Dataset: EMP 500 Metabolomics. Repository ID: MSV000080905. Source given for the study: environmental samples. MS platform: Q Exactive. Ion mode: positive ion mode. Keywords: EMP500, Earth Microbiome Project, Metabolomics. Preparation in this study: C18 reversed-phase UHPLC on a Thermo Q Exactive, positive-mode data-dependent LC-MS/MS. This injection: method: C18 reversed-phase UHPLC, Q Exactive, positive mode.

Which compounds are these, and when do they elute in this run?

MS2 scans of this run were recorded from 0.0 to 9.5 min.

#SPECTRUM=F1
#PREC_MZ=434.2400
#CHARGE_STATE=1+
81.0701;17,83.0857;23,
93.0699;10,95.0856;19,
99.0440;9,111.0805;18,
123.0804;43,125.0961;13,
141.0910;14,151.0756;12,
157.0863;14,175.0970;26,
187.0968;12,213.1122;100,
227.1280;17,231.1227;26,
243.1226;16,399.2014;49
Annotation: C20H36NO9+; most likely C20H32O9 as [M+NH4]+. No structure assigned. Estimated probability 0.98. Eluted at 2.85 min.
Annotated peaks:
m/z 81.0701 C6H9+
m/z 83.0857 C6H11+
m/z 93.0699 C7H9+
m/z 95.0856 C7H11+
m/z 99.0440 C5H7O2+
m/z 111.0805 C7H11O+
m/z 123.0804 C8H11O+
m/z 125.0961 C8H13O+
m/z 141.0910 C8H13O2+
m/z 151.0756 C9H11O2+
m/z 157.0863 C8H13O3+
m/z 175.0970 C8H15O4+
m/z 187.0968 C9H15O4+
m/z 213.1122 C11H17O4+
m/z 227.1280 C12H19O4+
m/z 231.1227 C11H19O5+
m/z 243.1226 C12H19O5+
m/z 399.2014 C20H31O8+ loss of H2O + NH3

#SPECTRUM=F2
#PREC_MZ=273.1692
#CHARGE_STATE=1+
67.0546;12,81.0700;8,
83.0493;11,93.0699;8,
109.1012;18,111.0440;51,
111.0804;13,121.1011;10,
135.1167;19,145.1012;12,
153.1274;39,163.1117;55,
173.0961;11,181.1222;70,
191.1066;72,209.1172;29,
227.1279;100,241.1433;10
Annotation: C14H25O5+; most likely C14H24O5 as [M+H]+. No structure assigned. Estimated probability 1.00. Eluted at 3.60 min.
Annotated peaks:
m/z 67.0546 C5H7+
m/z 81.0700 C6H9+
m/z 83.0493 C5H7O+
m/z 93.0699 C7H9+
m/z 109.1012 C8H13+
m/z 111.0440 C6H7O2+
m/z 111.0804 C7H11O+
m/z 121.1011 C9H13+
m/z 135.1167 C10H15+
m/z 145.1012 C11H13+
m/z 153.1274 C10H17O+
m/z 163.1117 C11H15O+
m/z 173.0961 C12H13O+
m/z 181.1222 C11H17O2+ loss of C3H8O3
m/z 191.1066 C12H15O2+ loss of C2H10O3
m/z 209.1172 C12H17O3+ loss of C2H8O2
m/z 227.1279 C12H19O4+ loss of C2H6O
m/z 241.1433 C13H21O4+ loss of CH4O

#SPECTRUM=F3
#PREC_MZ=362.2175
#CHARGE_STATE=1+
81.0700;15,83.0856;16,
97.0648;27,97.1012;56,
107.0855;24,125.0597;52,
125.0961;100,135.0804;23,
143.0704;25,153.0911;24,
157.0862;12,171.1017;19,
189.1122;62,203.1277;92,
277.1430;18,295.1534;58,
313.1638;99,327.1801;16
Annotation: Ion C17H32NO7+; neutral C17H28O7, RDBE 4; structure open. Eluted at 3.24 min.
Annotated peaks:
m/z 81.0700 C6H9+
m/z 83.0856 C6H11+
m/z 97.0648 C6H9O+
m/z 97.1012 C7H13+
m/z 107.0855 C8H11+
m/z 125.0597 C7H9O2+
m/z 125.0961 C8H13O+
m/z 135.0804 C9H11O+
m/z 143.0704 C7H11O3+
m/z 153.0911 C9H13O2+
m/z 157.0862 C8H13O3+
m/z 171.1017 C9H15O3+
m/z 189.1122 C9H17O4+
m/z 203.1277 C10H19O4+
m/z 277.1430 C16H21O4+ loss of CH11NO3
m/z 295.1534 C16H23O5+ loss of CH9NO2
m/z 313.1638 C16H25O6+ loss of CH7NO
m/z 327.1801 C17H27O6+ loss of H2O + NH3

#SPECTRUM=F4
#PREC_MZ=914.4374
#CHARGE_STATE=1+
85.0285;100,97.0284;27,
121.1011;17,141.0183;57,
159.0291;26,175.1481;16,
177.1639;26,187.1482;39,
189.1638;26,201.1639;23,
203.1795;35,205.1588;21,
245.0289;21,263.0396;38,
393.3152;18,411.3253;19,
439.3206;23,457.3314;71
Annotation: C44H68NO19+; most likely C44H64O19 as [M+NH4]+. No structure assigned. Estimated probability 0.92. Eluted at 3.39 min.
Annotated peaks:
m/z 85.0285 C4H5O2+
m/z 97.0284 C5H5O2+
m/z 121.1011 C9H13+
m/z 141.0183 C6H5O4+
m/z 159.0291 C6H7O5+
m/z 175.1481 C13H19+
m/z 177.1639 C13H21+
m/z 187.1482 C14H19+
m/z 189.1638 C14H21+
m/z 201.1639 C15H21+
m/z 203.1795 C15H23+
m/z 205.1588 C14H21O+
m/z 245.0289 C9H9O8+
m/z 263.0396 C9H11O9+
m/z 393.3152 C28H41O+
m/z 411.3253 C28H43O2+
m/z 439.3206 C29H43O3+
m/z 457.3314 C29H45O4+

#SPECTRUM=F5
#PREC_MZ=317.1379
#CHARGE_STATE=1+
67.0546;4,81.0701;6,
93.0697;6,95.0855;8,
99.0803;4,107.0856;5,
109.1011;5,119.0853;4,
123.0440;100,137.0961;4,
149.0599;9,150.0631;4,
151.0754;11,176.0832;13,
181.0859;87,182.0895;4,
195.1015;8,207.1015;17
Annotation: C18H21O5+; most likely C18H20O5 as [M+H]+. No structure assigned. Estimated probability 0.93. Eluted at 3.48 min.
Ranked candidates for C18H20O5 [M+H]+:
7-Hydroxy-2',4',5'-trimethoxyisoflavan, COc1cc(OC)c(C2COc3cc(O)ccc3C2)cc1OC (0.36)
COc1ccc(C2COc3cc(O)ccc3C2)c(OC)c1OC (0.15)
something else (0.49)
Annotated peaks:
m/z 81.0701 C6H9+
m/z 93.0697 C7H9+
m/z 95.0855 C7H11+
m/z 107.0856 C8H11+
m/z 109.1011 C8H13+
m/z 119.0853 C9H11+
m/z 123.0440 C7H7O2+
m/z 149.0599 C9H9O2+
m/z 151.0754 C9H11O2+
m/z 176.0832 C11H12O2+•
m/z 181.0859 C10H13O3+
m/z 195.1015 C11H15O3+
m/z 207.1015 C12H15O3+

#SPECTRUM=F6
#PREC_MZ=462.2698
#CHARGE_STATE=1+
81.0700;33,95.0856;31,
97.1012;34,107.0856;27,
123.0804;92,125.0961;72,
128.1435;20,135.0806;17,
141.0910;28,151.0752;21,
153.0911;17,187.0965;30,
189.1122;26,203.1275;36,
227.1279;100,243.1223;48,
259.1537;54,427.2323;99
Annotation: The ion is C22H40NO9+. Estimated probability 0.97. Eluted at 3.56 min.
Annotated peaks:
m/z 81.0700 C6H9+
m/z 95.0856 C7H11+
m/z 97.1012 C7H13+
m/z 107.0856 C8H11+
m/z 123.0804 C8H11O+
m/z 125.0961 C8H13O+
m/z 135.0806 C9H11O+
m/z 141.0910 C8H13O2+
m/z 151.0752 C9H11O2+
m/z 153.0911 C9H13O2+
m/z 187.0965 C9H15O4+
m/z 189.1122 C9H17O4+
m/z 203.1275 C10H19O4+
m/z 227.1279 C12H19O4+
m/z 243.1223 C12H19O5+
m/z 259.1537 C13H23O5+
m/z 427.2323 C22H35O8+ loss of H2O + NH3

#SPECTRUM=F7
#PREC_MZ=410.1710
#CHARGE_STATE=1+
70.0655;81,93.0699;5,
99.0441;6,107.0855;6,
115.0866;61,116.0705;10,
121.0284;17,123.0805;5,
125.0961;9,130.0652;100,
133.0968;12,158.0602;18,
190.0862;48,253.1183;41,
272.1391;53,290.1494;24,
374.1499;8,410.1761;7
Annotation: C22H24N3O5+; most likely C22H23N3O5 as [M+H]+. No structure assigned. Likely class: Carboxylic acids and derivatives. Estimated probability 0.99. Eluted at 3.02 min.
Annotated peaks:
m/z 70.0655 C4H8N+
m/z 93.0699 C7H9+
m/z 99.0441 C5H7O2+
m/z 107.0855 C8H11+
m/z 115.0866 C5H11N2O+
m/z 116.0705 C5H10NO2+
m/z 121.0284 C7H5O2+
m/z 123.0805 C8H11O+
m/z 125.0961 C8H13O+
m/z 130.0652 C9H8N+
m/z 133.0968 C5H13N2O2+
m/z 158.0602 C10H8NO+
m/z 190.0862 C11H12NO2+
m/z 253.1183 C12H17N2O4+
m/z 272.1391 C15H18N3O2+
m/z 290.1494 C15H20N3O3+
m/z 374.1499 C22H20N3O3+ loss of 2 H2O

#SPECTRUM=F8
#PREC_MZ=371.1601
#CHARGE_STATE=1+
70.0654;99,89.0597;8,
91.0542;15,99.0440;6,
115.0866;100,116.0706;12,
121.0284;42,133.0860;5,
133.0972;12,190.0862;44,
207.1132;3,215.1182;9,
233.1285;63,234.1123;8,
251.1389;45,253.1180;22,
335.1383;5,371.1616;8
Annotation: C20H23N2O5+; most likely C20H22N2O5 as [M+H]+. No structure assigned. Estimated probability 1.00. Eluted at 3.01 min.
Ranked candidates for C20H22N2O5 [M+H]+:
O=C(Cc1ccccc1)NC(CCCNC(=O)c1ccccc1O)C(=O)O (in silico) (0.12)
something else (0.88)
Annotated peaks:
m/z 70.0654 C4H8N+
m/z 91.0542 C7H7+
m/z 99.0440 C5H7O2+
m/z 115.0866 C5H11N2O+
m/z 116.0706 C5H10NO2+
m/z 121.0284 C7H5O2+
m/z 133.0972 C5H13N2O2+
m/z 190.0862 C11H12NO2+
m/z 215.1182 C13H15N2O+
m/z 233.1285 C13H17N2O2+
m/z 234.1123 C13H16NO3+
m/z 251.1389 C13H19N2O3+
m/z 253.1180 C12H17N2O4+
m/z 335.1383 C20H19N2O3+ loss of 2 H2O
m/z 371.1616 C20H23N2O5+ (precursor)

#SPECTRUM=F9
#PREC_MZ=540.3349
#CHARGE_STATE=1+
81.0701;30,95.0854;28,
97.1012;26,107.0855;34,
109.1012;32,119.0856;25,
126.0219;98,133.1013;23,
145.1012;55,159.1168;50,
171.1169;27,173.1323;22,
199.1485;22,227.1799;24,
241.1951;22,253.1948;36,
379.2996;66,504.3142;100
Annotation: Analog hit: Tauro-Obeticholic acid | CCC1C(O)C2C3CCC(C(C)CCC(=O)NCCS(=O)(=O)O)C3(C)CCC2C2(C)CCC(O)CC12 | [M+H]+ | delta +12.0000 | +C. That gives C29H49NO6S ([M+H]+). The link is tentative. Eluted at 3.33 min.
Annotated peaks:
m/z 81.0701 C6H9+
m/z 95.0854 C7H11+
m/z 107.0855 C8H11+
m/z 109.1012 C8H13+
m/z 119.0856 C9H11+
m/z 126.0219 C2H8NO3S+
m/z 133.1013 C10H13+
m/z 145.1012 C11H13+
m/z 159.1168 C12H15+
m/z 171.1169 C13H15+
m/z 173.1323 C13H17+
m/z 199.1485 C15H19+
m/z 241.1951 C18H25+
m/z 379.2996 C27H39O+
m/z 504.3142 C29H46NO4S+ loss of 2 H2O

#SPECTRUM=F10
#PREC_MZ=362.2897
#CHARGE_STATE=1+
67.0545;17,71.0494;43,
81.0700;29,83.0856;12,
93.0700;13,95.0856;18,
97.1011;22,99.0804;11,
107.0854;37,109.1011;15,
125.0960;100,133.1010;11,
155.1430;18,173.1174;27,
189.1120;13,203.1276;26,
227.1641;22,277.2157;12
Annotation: C19H40NO5+; most likely C19H36O5 as [M+NH4]+. No structure assigned. Likely class: Fatty Acyls. Estimated probability 0.97. Eluted at 3.46 min.
Annotated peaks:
m/z 67.0545 C5H7+
m/z 71.0494 C4H7O+
m/z 81.0700 C6H9+
m/z 83.0856 C6H11+
m/z 93.0700 C7H9+
m/z 95.0856 C7H11+
m/z 97.1011 C7H13+
m/z 99.0804 C6H11O+
m/z 107.0854 C8H11+
m/z 109.1011 C8H13+
m/z 125.0960 C8H13O+
m/z 133.1010 C10H13+
m/z 155.1430 C10H19O+
m/z 173.1174 C9H17O3+
m/z 189.1120 C9H17O4+
m/z 203.1276 C10H19O4+
m/z 277.2157 C18H29O2+ loss of CH11NO3

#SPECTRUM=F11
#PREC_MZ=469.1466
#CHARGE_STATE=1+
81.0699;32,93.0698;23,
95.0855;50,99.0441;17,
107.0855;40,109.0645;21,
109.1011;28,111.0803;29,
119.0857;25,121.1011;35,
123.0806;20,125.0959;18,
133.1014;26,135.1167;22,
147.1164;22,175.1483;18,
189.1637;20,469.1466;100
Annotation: C23H26NaO9+; most likely C23H26O9 as [M+Na]+. No structure assigned. This ion alone may not settle the call. Estimated probability 0.72. Eluted at 3.44 min.
Annotated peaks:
m/z 81.0699 C6H9+
m/z 93.0698 C7H9+
m/z 95.0855 C7H11+
m/z 99.0441 C5H7O2+
m/z 107.0855 C8H11+
m/z 109.0645 C7H9O+
m/z 109.1011 C8H13+
m/z 111.0803 C7H11O+
m/z 119.0857 C9H11+
m/z 121.1011 C9H13+
m/z 123.0806 C8H11O+
m/z 125.0959 C8H13O+
m/z 133.1014 C10H13+
m/z 135.1167 C10H15+
m/z 147.1164 C11H15+
m/z 175.1483 C13H19+
m/z 189.1637 C14H21+
m/z 469.1466 C23H26NaO9+ (precursor)

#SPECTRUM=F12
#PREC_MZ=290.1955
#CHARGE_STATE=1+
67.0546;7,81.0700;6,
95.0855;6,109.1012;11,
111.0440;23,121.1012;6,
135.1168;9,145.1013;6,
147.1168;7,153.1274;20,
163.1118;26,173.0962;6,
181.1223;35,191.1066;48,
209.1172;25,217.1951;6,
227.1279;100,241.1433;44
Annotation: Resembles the [M+NH4]+ spectrum of 4-Oxododecanedioic acid (O=C(O)CCCCCCCC(=O)CCC(=O)O, m/z 262.1649); the precursor differs by +C2H4. That gives C14H24O5 ([M+NH4]+). The scaffold is a hypothesis. Eluted at 3.61 min.
Annotated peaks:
m/z 95.0855 C7H11+
m/z 109.1012 C8H13+
m/z 111.0440 C6H7O2+
m/z 121.1012 C9H13+
m/z 135.1168 C10H15+
m/z 145.1013 C11H13+
m/z 147.1168 C11H15+
m/z 153.1274 C10H17O+
m/z 163.1118 C11H15O+
m/z 173.0962 C12H13O+
m/z 181.1223 C11H17O2+
m/z 191.1066 C12H15O2+ loss of C2H13NO3
m/z 209.1172 C12H17O3+ loss of C2H11NO2
m/z 227.1279 C12H19O4+ loss of C2H9NO

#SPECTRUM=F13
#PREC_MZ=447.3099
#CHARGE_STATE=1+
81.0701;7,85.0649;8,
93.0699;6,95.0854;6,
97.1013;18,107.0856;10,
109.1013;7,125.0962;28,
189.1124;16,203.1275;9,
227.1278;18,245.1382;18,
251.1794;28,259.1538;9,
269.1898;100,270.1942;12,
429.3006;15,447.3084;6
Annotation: Ion formula probably C27H43O5+. Estimated probability 0.54. Eluted at 3.62 min.
Annotated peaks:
m/z 81.0701 C6H9+
m/z 85.0649 C5H9O+
m/z 93.0699 C7H9+
m/z 95.0854 C7H11+
m/z 97.1013 C7H13+
m/z 107.0856 C8H11+
m/z 109.1013 C8H13+
m/z 125.0962 C8H13O+
m/z 189.1124 C9H17O4+
m/z 203.1275 C10H19O4+
m/z 227.1278 C12H19O4+
m/z 245.1382 C12H21O5+
m/z 259.1538 C13H23O5+
m/z 269.1898 C19H25O+
m/z 429.3006 C27H41O4+ loss of H2O
m/z 447.3084 C27H43O5+ (precursor)

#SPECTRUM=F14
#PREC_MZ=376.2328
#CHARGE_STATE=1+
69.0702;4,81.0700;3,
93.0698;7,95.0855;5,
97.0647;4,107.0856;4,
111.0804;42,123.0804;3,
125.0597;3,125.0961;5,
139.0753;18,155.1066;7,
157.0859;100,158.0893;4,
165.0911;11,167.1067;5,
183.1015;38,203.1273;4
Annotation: C18H34NO7+; most likely C18H30O7 as [M+NH4]+. No structure assigned. Estimated probability 0.99. Eluted at 3.46 min.
Annotated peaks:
m/z 69.0702 C5H9+
m/z 93.0698 C7H9+
m/z 95.0855 C7H11+
m/z 97.0647 C6H9O+
m/z 111.0804 C7H11O+
m/z 125.0961 C8H13O+
m/z 139.0753 C8H11O2+
m/z 155.1066 C9H15O2+
m/z 157.0859 C8H13O3+
m/z 165.0911 C10H13O2+
m/z 167.1067 C10H15O2+
m/z 183.1015 C10H15O3+

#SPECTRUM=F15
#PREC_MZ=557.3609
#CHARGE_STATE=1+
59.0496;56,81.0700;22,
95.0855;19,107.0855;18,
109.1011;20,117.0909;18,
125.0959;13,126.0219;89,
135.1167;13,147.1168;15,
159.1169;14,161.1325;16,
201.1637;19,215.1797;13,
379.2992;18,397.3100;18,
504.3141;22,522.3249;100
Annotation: C29H53N2O6S+; most likely C29H49NO6S as [M+NH4]+. No structure assigned. Likely class: Steroids and steroid derivatives. Estimated probability 0.91. Eluted at 3.45 min.
Annotated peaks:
m/z 59.0496 C3H7O+
m/z 81.0700 C6H9+
m/z 95.0855 C7H11+
m/z 107.0855 C8H11+
m/z 109.1011 C8H13+
m/z 117.0909 C6H13O2+
m/z 125.0959 C8H13O+
m/z 126.0219 C2H8NO3S+
m/z 135.1167 C10H15+
m/z 147.1168 C11H15+
m/z 159.1169 C12H15+
m/z 161.1325 C12H17+
m/z 201.1637 C15H21+
m/z 215.1797 C16H23+
m/z 397.3100 C27H41O2+
m/z 504.3141 C29H46NO4S+ loss of 2 H2O + NH3
m/z 522.3249 C29H48NO5S+ loss of H2O + NH3

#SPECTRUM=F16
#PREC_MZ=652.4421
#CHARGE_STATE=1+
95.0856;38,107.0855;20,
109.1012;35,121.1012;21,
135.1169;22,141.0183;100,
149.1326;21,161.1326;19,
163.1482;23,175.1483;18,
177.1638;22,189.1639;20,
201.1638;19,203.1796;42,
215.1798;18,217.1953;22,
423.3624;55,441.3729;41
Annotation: C36H62NO9+; most likely C36H58O9 as [M+NH4]+. No structure assigned. Estimated probability 0.96. Eluted at 3.78 min.
Annotated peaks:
m/z 95.0856 C7H11+
m/z 107.0855 C8H11+
m/z 109.1012 C8H13+
m/z 121.1012 C9H13+
m/z 135.1169 C10H15+
m/z 141.0183 C6H5O4+
m/z 149.1326 C11H17+
m/z 161.1326 C12H17+
m/z 163.1482 C12H19+
m/z 175.1483 C13H19+
m/z 177.1638 C13H21+
m/z 189.1639 C14H21+
m/z 201.1638 C15H21+
m/z 203.1796 C15H23+
m/z 215.1798 C16H23+
m/z 217.1953 C16H25+
m/z 423.3624 C30H47O+
m/z 441.3729 C30H49O2+

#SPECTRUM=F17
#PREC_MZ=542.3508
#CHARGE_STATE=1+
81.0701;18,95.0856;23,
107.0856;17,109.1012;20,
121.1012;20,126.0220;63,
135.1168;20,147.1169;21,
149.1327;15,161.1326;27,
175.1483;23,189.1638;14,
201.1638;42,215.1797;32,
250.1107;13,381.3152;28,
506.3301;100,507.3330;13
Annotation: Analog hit: Taurodeoxycholic acid | CC(CCC(=O)NCCS(=O)(=O)O)C1CCC2C3CCC4CC(O)CCC4(C)C3CC(O)C12C | [M+H]+ | delta +42.0470 | +C3H6. Likely C29H51NO6S, observed as [M+H]+. The scaffold is a hypothesis. Eluted at 3.69 min.
Annotated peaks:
m/z 81.0701 C6H9+
m/z 95.0856 C7H11+
m/z 107.0856 C8H11+
m/z 109.1012 C8H13+
m/z 121.1012 C9H13+
m/z 126.0220 C2H8NO3S+
m/z 135.1168 C10H15+
m/z 147.1169 C11H15+
m/z 149.1327 C11H17+
m/z 161.1326 C12H17+
m/z 175.1483 C13H19+
m/z 189.1638 C14H21+
m/z 201.1638 C15H21+
m/z 215.1797 C16H23+
m/z 250.1107 C10H20NO4S+
m/z 381.3152 C27H41O+
m/z 506.3301 C29H48NO4S+ loss of 2 H2O

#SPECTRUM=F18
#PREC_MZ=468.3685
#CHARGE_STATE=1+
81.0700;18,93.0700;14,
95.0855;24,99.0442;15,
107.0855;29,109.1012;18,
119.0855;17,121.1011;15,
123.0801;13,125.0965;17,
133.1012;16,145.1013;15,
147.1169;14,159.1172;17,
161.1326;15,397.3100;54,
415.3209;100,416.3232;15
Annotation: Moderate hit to trihydroxycholestanoic acid, CC12CCC(O)CC1CC(O)C1C2CC(O)C2(C)C(C(C)CCCC(C)C(=O)O)CCC12; C27H46O5 as [M+NH4]+. The formula is firmer than the structure. The spectrum does not separate it from CCC1C(O)C2C(CC(O)C3(C)C(C(C)CC(C)C(=O)O)CCC23)C2(C)CCC(O)CC12. Compound class: Lipids and lipid-like molecules / Steroids and steroid derivatives. Eluted at 3.67 min.
Annotated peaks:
m/z 81.0700 C6H9+
m/z 93.0700 C7H9+
m/z 95.0855 C7H11+
m/z 107.0855 C8H11+
m/z 109.1012 C8H13+
m/z 119.0855 C9H11+
m/z 121.1011 C9H13+
m/z 133.1012 C10H13+
m/z 145.1013 C11H13+
m/z 147.1169 C11H15+
m/z 159.1172 C12H15+
m/z 161.1326 C12H17+
m/z 397.3100 C27H41O2+ loss of H9NO3
m/z 415.3209 C27H43O3+ loss of 2 H2O + NH3

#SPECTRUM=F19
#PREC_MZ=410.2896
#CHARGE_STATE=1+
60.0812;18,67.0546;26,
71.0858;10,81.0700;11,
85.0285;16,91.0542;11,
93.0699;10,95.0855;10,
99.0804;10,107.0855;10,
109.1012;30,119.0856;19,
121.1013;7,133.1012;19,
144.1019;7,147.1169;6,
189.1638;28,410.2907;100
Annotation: Fragments are those of a acylcarnitine. Mass fits CAR 16:3;O, C23H39NO5, as [M+H]+. Eluted at 3.58 min.
Annotated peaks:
m/z 60.0812 C3H10N+
m/z 67.0546 C5H7+
m/z 71.0858 C5H11+
m/z 81.0700 C6H9+
m/z 85.0285 C4H5O2+
m/z 91.0542 C7H7+
m/z 93.0699 C7H9+
m/z 95.0855 C7H11+
m/z 99.0804 C6H11O+
m/z 107.0855 C8H11+
m/z 109.1012 C8H13+
m/z 119.0856 C9H11+
m/z 121.1013 C9H13+
m/z 133.1012 C10H13+
m/z 144.1019 C7H14NO2+
m/z 147.1169 C11H15+
m/z 189.1638 C14H21+
m/z 410.2907 C23H40NO5+ (precursor)

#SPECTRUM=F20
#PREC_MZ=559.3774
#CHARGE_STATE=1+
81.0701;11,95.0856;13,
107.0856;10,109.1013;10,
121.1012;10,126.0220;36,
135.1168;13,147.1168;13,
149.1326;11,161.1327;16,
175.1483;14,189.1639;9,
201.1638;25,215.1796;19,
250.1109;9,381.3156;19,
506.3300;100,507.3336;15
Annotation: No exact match. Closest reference: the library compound, CSCCC(NC(CO)C1(O)CCC2C3CCC4CC(O)CCC4(C)C3C(O)CC21C)C(=O)O ([M+NH4]+ 517.3306), shifted by +42.0470 (+C3H6). Likely C29H51NO6S, observed as [M+NH4]+. The formula is firmer than the structure. Eluted at 3.69 min.
Annotated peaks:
m/z 81.0701 C6H9+
m/z 95.0856 C7H11+
m/z 107.0856 C8H11+
m/z 109.1013 C8H13+
m/z 121.1012 C9H13+
m/z 126.0220 C2H8NO3S+
m/z 135.1168 C10H15+
m/z 147.1168 C11H15+
m/z 149.1326 C11H17+
m/z 161.1327 C12H17+
m/z 175.1483 C13H19+
m/z 189.1639 C14H21+
m/z 201.1638 C15H21+
m/z 215.1796 C16H23+
m/z 250.1109 C10H20NO4S+
m/z 381.3156 C27H41O+
m/z 506.3300 C29H48NO4S+ loss of 2 H2O + NH3

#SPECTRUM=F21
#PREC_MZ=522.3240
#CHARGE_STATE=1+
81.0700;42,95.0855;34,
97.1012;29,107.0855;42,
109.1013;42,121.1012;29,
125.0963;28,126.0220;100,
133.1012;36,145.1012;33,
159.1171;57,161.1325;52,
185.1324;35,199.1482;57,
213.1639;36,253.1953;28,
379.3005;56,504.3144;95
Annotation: The ion is C29H48NO5S+. Likely class: Steroids and steroid derivatives. Estimated probability 0.97. Eluted at 3.09 min.
Annotated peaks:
m/z 81.0700 C6H9+
m/z 95.0855 C7H11+
m/z 97.1012 C7H13+
m/z 107.0855 C8H11+
m/z 109.1013 C8H13+
m/z 121.1012 C9H13+
m/z 125.0963 C8H13O+
m/z 126.0220 C2H8NO3S+
m/z 133.1012 C10H13+
m/z 145.1012 C11H13+
m/z 159.1171 C12H15+
m/z 161.1325 C12H17+
m/z 185.1324 C14H17+
m/z 199.1482 C15H19+
m/z 213.1639 C16H21+
m/z 253.1953 C19H25+
m/z 379.3005 C27H39O+
m/z 504.3144 C29H46NO4S+ loss of H2O

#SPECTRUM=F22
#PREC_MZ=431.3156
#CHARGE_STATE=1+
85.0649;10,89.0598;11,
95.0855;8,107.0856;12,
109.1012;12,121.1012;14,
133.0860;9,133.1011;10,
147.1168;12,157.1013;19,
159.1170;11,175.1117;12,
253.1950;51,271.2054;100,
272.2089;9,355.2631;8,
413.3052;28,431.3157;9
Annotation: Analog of diosgenin (CC1CCC2(OC1)OC1CC3C4CC=C5CC(O)CCC5(C)C4CCC3(C)C1C2C); mass difference +15.9949, +O. Formula C27H42O4, [M+H]+. The link is tentative. Eluted at 3.28 min.
Annotated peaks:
m/z 95.0855 C7H11+
m/z 107.0856 C8H11+
m/z 109.1012 C8H13+
m/z 121.1012 C9H13+
m/z 133.1011 C10H13+
m/z 147.1168 C11H15+
m/z 157.1013 C12H13+
m/z 159.1170 C12H15+
m/z 175.1117 C12H15O+
m/z 253.1950 C19H25+
m/z 271.2054 C19H27O+
m/z 431.3157 C27H43O4+ (precursor)
